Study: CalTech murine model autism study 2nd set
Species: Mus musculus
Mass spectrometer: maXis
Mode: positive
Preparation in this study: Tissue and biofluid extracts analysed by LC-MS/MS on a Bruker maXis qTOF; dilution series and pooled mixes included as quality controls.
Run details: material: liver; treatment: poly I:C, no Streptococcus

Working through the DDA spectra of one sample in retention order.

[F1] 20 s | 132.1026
strong (>30%): 86.097 [C5H12N+] 132.102 [C6H14NO2+ (precursor)]
weak (<5%): 87.100 90.055
Result: C6H14NO2+; most likely C6H13NO2 as [M+H]+. No structure assigned.
Possible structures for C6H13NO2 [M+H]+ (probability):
2-(propylamino)propanoic acid, CCCNC(C)C(=O)O: 10%
Leucine, CC(C)CC(N)C(=O)O: 9%
something else: 81%

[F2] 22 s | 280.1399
strong (>30%): 216.124 [C10H18NO4+] 262.129 [C11H20NO6+] 280.141 [C11H22NO7+ (precursor)]
medium (5-30%): 118.086 [C5H12NO2+] 130.086 [C6H12NO2+] 161.068 198.114 [C10H16NO3+] 234.132 244.119 [C11H18NO5+] 260.114 261.113 263.133
weak (<5%): 84.081 102.091 114.093 116.071 126.092 131.090 138.094 143.060 154.087 196.098 199.116 200.094 217.130 242.103 245.121 264.107
Result: C11H22NO7+; most likely C11H21NO7 as [M+H]+. No structure assigned.
Possible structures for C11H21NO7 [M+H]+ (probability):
N-(1-Deoxy-1-fructosyl)valine, CC(C)C(NCC1(O)OC(CO)C(O)C1O)C(=O)O: 15%
CC(C)C(NCC(=O)C(O)C(O)C(O)CO)C(=O)O: 8%
N-(1-deoxy-fructopyranos-1-yl)-valine betaine, CC(C)C(NCC1(O)OCC(O)C(O)C1O)C(=O)O: 7%
something else: 70%

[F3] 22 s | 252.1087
strong (>30%): 216.088 [C9H14NO5+] 234.098 [C9H16NO6+]
medium (5-30%): 90.055 [C3H8NO2+] 102.054 [C4H8NO2+] 123.055 143.056 161.071 170.082 [C8H12NO3+] 188.093 [C8H14NO4+] 235.101 252.109 [C9H18NO7+ (precursor)]
weak (<5%): 85.029 97.029 [C5H5O2+] 109.030 124.059 126.052 127.038 131.877 132.067 132.103 136.083 153.042 161.032 168.067 189.097 206.102 217.090 233.163
Result: C9H18NO7+; most likely C9H17NO7 as [M+H]+. No structure assigned.
Possible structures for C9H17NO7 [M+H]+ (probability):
N-(1-Deoxy-1-fructosyl)alanine, CC(NCC1(O)OC(CO)C(O)C1O)C(=O)O: 21%
N-(1-deoxy-fructopyranos-1-yl)-alanine betaine, CC(NCC1(O)OCC(O)C(O)C1O)C(=O)O: 16%
CC(NC(C=O)C(O)C(O)C(O)CO)C(=O)O: 14%
CC(NCC(=O)C(O)C(O)C(O)CO)C(=O)O: 4%
something else: 45%

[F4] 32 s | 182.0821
strong (>30%): 136.076 [C8H10NO+] 165.055 [C9H9O3+] 182.081 [C9H12NO3+ (precursor)]
medium (5-30%): 119.050 [C8H7O+] 123.043 [C7H7O2+] 137.079 147.047 159.969 166.056
weak (<5%): 86.097 97.972 103.055 108.960 110.978 118.072 121.042 121.067 125.950 129.953 137.057 138.024 141.961 148.046 156.107 158.970 163.016 172.023 173.031
Result: Level 2: Tyrosine | C9H11NO3 | [M+H]+ | NC(Cc1ccc(O)cc1)C(=O)O

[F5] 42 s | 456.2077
strong (>30%): 276.145 [C12H22NO6+] 438.198 [C18H32NO11+]
medium (5-30%): 127.039 [C6H7O3+] 132.101 [C6H14NO2+] 137.047 144.103 [C7H14NO2+] 145.051 [C6H9O4+] 210.114 [C11H16NO3+] 230.140 [C11H20NO4+] 258.134 [C12H20NO5+] 277.149 439.202 456.210 [C18H34NO12+ (precursor)]
weak (<5%): 85.027 86.096 164.111 194.118 [C11H16NO2+] 212.133 230.113 231.145 248.150 259.132 278.146 294.155 392.195 410.196 420.189 440.205
Result: C18H34NO12+; most likely C18H33NO12 as [M+H]+. No structure assigned.
Possible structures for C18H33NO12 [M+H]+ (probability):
CC(C)CC(NCC1(O)OCC(O)C(OC2OC(CO)C(O)C(O)C2O)C1O)C(=O)O: 30%
CC(C)CC(NCC1(O)OC(CO)C(OC2OC(CO)C(O)C(O)C2O)C1O)C(=O)O: 20%
something else: 50%

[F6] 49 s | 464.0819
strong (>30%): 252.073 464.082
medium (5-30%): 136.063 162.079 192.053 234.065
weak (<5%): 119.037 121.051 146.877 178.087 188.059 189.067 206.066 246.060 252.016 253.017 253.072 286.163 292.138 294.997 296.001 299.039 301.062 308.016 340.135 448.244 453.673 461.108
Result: Tentative: 2-[[9-[(2S,3S,4R,5R)-3,4-dihydroxy-5-(phosphonooxymethyl)oxolan-2-yl]purin-6-yl]amino]butanedioic acid (C14H18N5O11P, [M+H]+), O=C(O)CC(Nc1ncnc2c1ncn2C1OC(COP(=O)(O)O)C(O)C1O)C(=O)O, or a close isomer.

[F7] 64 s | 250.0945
strong (>30%): 136.062 [C5H6N5+] 250.094 [C10H12N5O3+ (precursor)]
weak (<5%): 119.039 137.047 137.064 162.076 178.076 212.935 232.085
Result: The ion is C10H12N5O3+.
Possible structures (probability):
Adenosine, Nc1ncnc2c1ncn2C1OC(CO)C(O)C1O as [M+H-H2O]+: 30%
Nc1ncnc2c1ncn2C1OC(CO)=CC1O as [M+H]+: 7%
5-(6-aminopurin-9-yl)-3-hydroxyoxolane-2-carbaldehyde, Nc1ncnc2c1ncn2C1CC(O)C(C=O)O1 as [M+H]+: 5%
something else: 58%

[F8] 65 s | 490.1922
strong (>30%): 310.129 [C15H20NO6+] 472.182 [C21H30NO11+]
medium (5-30%): 120.083 127.036 132.077 137.065 145.046 166.084 178.088 209.038 219.019 244.098 [C14H14NO3+] 245.098 [C18H13O+] 246.117 250.098 263.047 264.122 [C14H18NO4+] 283.130 292.116 293.119 311.103 311.133 426.182 472.069 473.103 473.187 474.195 490.195 [C21H32NO12+ (precursor)]
Result: C21H32NO12+; most likely C21H31NO12 as [M+H]+. No structure assigned.
Possible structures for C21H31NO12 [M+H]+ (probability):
O=C(O)C(Cc1ccccc1)NCC1(O)OCC(O)C(OC2OC(CO)C(O)C(O)C2O)C1O: 30%
O=C(O)C(Cc1ccccc1)NCC1(O)OC(CO)C(OC2OC(CO)C(O)C(O)C2O)C1O (in silico): 5%
something else: 65%

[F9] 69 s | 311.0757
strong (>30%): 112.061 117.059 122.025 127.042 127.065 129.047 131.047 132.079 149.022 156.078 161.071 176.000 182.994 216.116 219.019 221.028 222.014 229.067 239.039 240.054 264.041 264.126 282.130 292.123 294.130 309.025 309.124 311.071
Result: Unknown.

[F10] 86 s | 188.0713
strong (>30%): 146.061 [C9H8NO+] 188.070 [C11H10NO2+ (precursor)]
medium (5-30%): 116.061 116.983 117.039 118.065 [C8H8N+] 119.071 127.019 127.039 128.956 142.062 144.080 [C10H10N+] 147.065 155.058 157.050 159.023 166.044 167.942 169.049 170.065 174.906 176.223
weak (<5%): 80.049 [C5H6N+] 98.987 144.981 178.003 181.956 182.962
Result: The ion is C11H10NO2+.

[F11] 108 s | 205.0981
strong (>30%): 188.071 [C11H10NO2+] 205.097 [C11H13N2O2+ (precursor)]
medium (5-30%): 118.067 144.083 146.061 [C9H8NO+] 159.093 [C10H11N2+] 189.074
weak (<5%): 117.057 130.065 132.080 [C9H10N+] 133.084 143.073 147.067 170.061 [C11H8NO+] 188.020
Result: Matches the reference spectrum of Tryptophan. Formula C11H12N2O2, ion [M+H]+, structure NC(Cc1c[nH]c2ccccc12)C(=O)O. Ambiguous: O=C(O)CNCc1c[nH]c2ccccc12 fits too.

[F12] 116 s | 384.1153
strong (>30%): 252.073 [C9H10N5O4+ (piece *n1cnc2c(NC(CC(=O)O)C(=O)O)ncnc21)] 384.116 [C14H18N5O8+ (precursor)]
medium (5-30%): 136.063 [C5H6N5+ protonated adenine] 162.078 188.058 [C8H6N5O+] 192.052 234.067 253.079
weak (<5%): 137.049 145.051 148.060 [C5H10NO4+] 163.080 167.854 196.072 206.068 [C8H8N5O2+] 217.050 235.064 286.067 311.995 331.068 331.215 366.162 382.155
Result: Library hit: S-N6-succinyladenosine; C14H17N5O8; [M+H]+; O=C(O)CC(Nc1ncnc2c1ncn2C1OC(CO)C(O)C1O)C(=O)O.

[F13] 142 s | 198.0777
strong (>30%): 108.044 [C6H6NO+] 152.071 [C8H10NO2+] 180.067 [C9H10NO3+]
medium (5-30%): 80.050 [C5H6N+] 105.058 106.027 106.068 124.049 134.061 [C8H8NO+] 134.099 138.032 140.963 154.086 [C8H12NO2+] 158.003 169.070 172.959 174.980 175.029 180.005 181.070 184.980
weak (<5%): 180.103
Result: C9H12NO4+; most likely C9H11NO4 as [M+H]+. No structure assigned.
Possible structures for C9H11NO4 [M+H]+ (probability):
2-[2-formyl-5-(hydroxymethyl)pyrrol-1-yl]propanoic acid, CC(C(=O)O)n1c(C=O)ccc1CO (in silico): 7%
alapyridaine, CC(C(=O)[O-])[n+]1cc(O)ccc1CO: 4%
something else: 89%

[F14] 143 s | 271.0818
strong (>30%): 183.067 225.077 [C11H13O5+] 243.086 [C11H15O6+] 253.072 [C12H13O6+] 271.081 [C12H15O7+ (precursor)]
medium (5-30%): 83.050 [C5H7O+] 101.024 [C4H5O3+] 111.045 [C6H7O2+] 139.042 153.053 165.053 165.103 170.998 179.071 [C10H11O3+] 181.055 193.049 [C10H9O4+] 195.020 207.066 [C11H11O4+] 217.053 223.021 229.068 232.268 235.059 [C12H11O5+] 236.065 241.066 244.092 253.039 261.085
Result: The ion is C12H15O7+.

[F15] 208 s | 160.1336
strong (>30%): 86.096 [C5H12N+] 160.134 [C8H18NO2+ (precursor)]
medium (5-30%): 85.959 87.054 87.099 99.034 114.064 114.091 [C6H12NO+] 114.969 127.038 128.011 144.980 147.893
Result: The ion is C8H18NO2+.

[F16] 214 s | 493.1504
strong (>30%): 136.063 192.067 358.100 493.151 [C18H19F2N10O5+ (precursor)]
medium (5-30%): 97.033 135.043 137.065 163.046 164.069 177.037 189.094 198.058 208.040 210.073 226.057 231.049 260.092 294.072 340.085 342.857 359.099 360.094 363.114 405.054 [C14H7F2N8O5+] 473.661 475.140 [C18H17F2N10O4+] 491.165 491.261
Result: C18H19F2N10O5+ fits the precursor and fragments; [M+H]+ of C18H18F2N10O5. Structure not assigned.

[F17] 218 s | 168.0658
strong (>30%): 122.061 [C7H8NO+] 140.071 [C7H10NO2+] 168.066 [C8H10NO3+ (precursor)]
medium (5-30%): 84.961 85.948 93.051 94.065 [C6H8N+] 95.070 102.969 133.086 141.074 143.998 145.061 150.053 152.066 165.010
Result: C8H10NO3+; most likely C8H9NO3 as [M+H]+. No structure assigned.

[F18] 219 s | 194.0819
strong (>30%): 108.045 [C6H6NO+] 134.060 [C8H8NO+] 165.054 [C9H9O3+] 166.086 [C9H12NO2+] 194.083 [C10H12NO3+ (precursor)]
medium (5-30%): 106.065 [C7H8N+] 109.043 109.064 [C7H9O+] 135.042 137.059 [C8H9O2+] 144.044 [C9H6NO+] 162.054 [C9H8NO2+] 163.041 164.985 167.096
weak (<5%): 107.040 131.940 133.030 135.062 148.080 149.016 158.051 166.118 167.073 172.969 177.095 184.020
Result: The ion is C10H12NO3+.

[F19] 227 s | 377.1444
strong (>30%): 243.089 [C12H11N4O2+] 377.147 [C17H21N4O6+ (precursor)]
medium (5-30%): 172.089 216.074 244.090
weak (<5%): 87.055 144.067 162.027 163.069 171.072 173.087 182.995 190.099 198.066 [C11H8N3O+] 199.071 200.078 217.093 218.074 218.101 243.050 315.178 316.059 338.416 342.177 359.132 360.161 375.120 375.253
Result: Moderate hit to Riboflavin, Cc1cc2nc3c(=O)[nH]c(=O)nc-3n(CC(O)C(O)C(O)CO)c2cc1C; C17H20N4O6 as [M+H]+. The formula is firmer than the structure.

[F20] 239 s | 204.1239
strong (>30%): 158.118 [C8H16NO2+] 204.124 [C9H18NO4+ (precursor)]
medium (5-30%): 86.096 [C5H12N+] 132.102 [C6H14NO2+] 159.120 186.114 [C9H16NO3+]
weak (<5%): 92.943 158.060 160.065 160.119 180.049 187.111 191.051 196.054
Result: The ion is C9H18NO4+. Class: Carboxylic acids and derivatives.

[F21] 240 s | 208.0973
strong (>30%): 120.081 [C8H10N+ phenylalanine immonium] 162.092 [C10H12NO+] 166.087 [C9H12NO2+] 208.097 [C11H14NO3+ (precursor)]
medium (5-30%): 163.096 167.091 190.086 [C11H12NO2+]
weak (<5%): 91.022 103.053 107.049 108.049 121.084 131.050 [C9H7O+] 149.060 [C9H9O2+ (piece *C(Cc1ccccc1)C(=O)O)] 150.062 151.108 153.107 161.123 190.053
Result: N-acetylphenylalanine, C11H13NO3, [M+H]+, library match (level 2). SMILES CC(=O)NC(Cc1ccccc1)C(=O)O

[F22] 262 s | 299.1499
strong (>30%): 129.055 [C6H9O3+] 135.080 [C9H11O+] 147.065 [C6H11O4+] 165.077 [C6H13O5+]
medium (5-30%): 83.049 [C5H7O+] 85.027 [C4H5O2+] 99.047 103.039 [C4H7O3+] 111.044 [C6H7O2+] 119.085 [C9H11+] 130.063 136.086 166.084 231.098
weak (<5%): 87.043 107.085 112.046 175.002 183.126 232.123 239.089 245.075 252.188 257.093 261.138 268.068 278.982 285.160
Result: C15H23O6+; most likely C15H22O6 as [M+H]+. No structure assigned.
Possible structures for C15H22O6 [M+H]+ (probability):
Cc1ccc(C2OCC(O)C(C(O)C(O)CO)O2)cc1C: 12%
Cc1ccc(C2OC(CO)C(O)C(C(O)CO)O2)cc1C: 8%
Cc1ccc(C2OCC(O)C(C(O)C(O)CO)O2)c(C)c1: 6%
something else: 74%
